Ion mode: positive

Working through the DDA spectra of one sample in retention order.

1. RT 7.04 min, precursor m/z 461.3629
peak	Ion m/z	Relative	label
1	57.0704	91	C4H9+
2	59.0496	213	C3H7O+
3	69.0703	99	C5H9+
4	81.0700	101	C6H9+
5	89.0597	78
6	90.9767	157
7	95.0855	145	C7H11+
8	97.0650	90	C6H9O+
9	97.1012	80	C7H13+
10	109.1012	130	C8H13+
11	115.0754	105	C6H11O2+
12	121.1013	170	C9H13+
13	123.0809	87	C8H11O+
14	123.1169	83	C9H15+
15	139.0755	113	C8H11O2+
16	164.0831	95
17	165.0912	1000	C10H13O2+
18	166.0943	117
19	179.0705	106	C10H11O3+
20	184.8889	81
21	205.1227	165	C13H17O2+
22	327.2261	103
What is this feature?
Ion C29H49O4+, likely [M+H]+ of C29H48O4; structure open. Likely class: Prenol lipids. Confidence 0.90.
Chance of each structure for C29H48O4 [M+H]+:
- 13'-carboxy-alpha-tocopherol, Cc1c(C)c2c(c(C)c1O)CCC(C)(CCCC(C)CCCC(C)CCCC(C)C(=O)O)O2, p=45%
- Cc1c(O)cc2c(c1C)OC(C)(CCCC(C)C(CCC(C)CCCC(C)C)C(=O)O)CC2, p=6%
- CCCC(Oc1c(C)c(C)c2c(c1C)CCC(C)(CCCC(C)CCCC(C)C)O2)C(=O)O, p=6%
- CC(=O)OCCCOc1c(C)c(C)c2c(c1C)CCC(C)(CCCC(C)CCCC(C)C)O2, p=4%
- not listed, p=39%

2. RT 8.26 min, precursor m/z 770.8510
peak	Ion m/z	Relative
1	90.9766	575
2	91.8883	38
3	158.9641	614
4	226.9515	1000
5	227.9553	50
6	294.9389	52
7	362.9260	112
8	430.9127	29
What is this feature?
Unknown.

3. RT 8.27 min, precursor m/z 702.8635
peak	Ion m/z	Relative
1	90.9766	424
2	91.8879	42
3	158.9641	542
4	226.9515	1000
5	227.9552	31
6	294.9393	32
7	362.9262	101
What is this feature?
Not annotated.

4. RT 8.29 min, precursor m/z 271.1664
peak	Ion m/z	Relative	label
1	70.0653	64	C4H8N+
2	86.0967	64	C5H12N+
3	90.9766	412
4	95.0856	78	C7H11+
5	97.0648	123
6	101.0600	63
7	111.0443	119
8	112.0870	68	C5H10N3+
9	113.0596	99
10	118.0865	103
11	124.0872	562	C6H10N3+
12	135.0032	238
13	148.0872	431	C8H10N3+
14	149.0715	73
15	163.0979	68	C8H11N4+
16	189.1139	332	C10H13N4+ (loss of C4H6N2)
17	190.1096	62	C9H12N5+ (loss of C5H7N)
18	229.1191	102	C11H13N6+ (loss of C3H6)
19	230.1402	517	C12H16N5+ (loss of C2H3N)
20	231.1243	145
21	254.2478	105
22	271.1664	1000	C14H19N6+ (precursor)
Which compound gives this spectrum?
Ion formula C14H19N6+; adduct and structure open. Another ion of the same compound would help confirm this. Confidence 0.92.
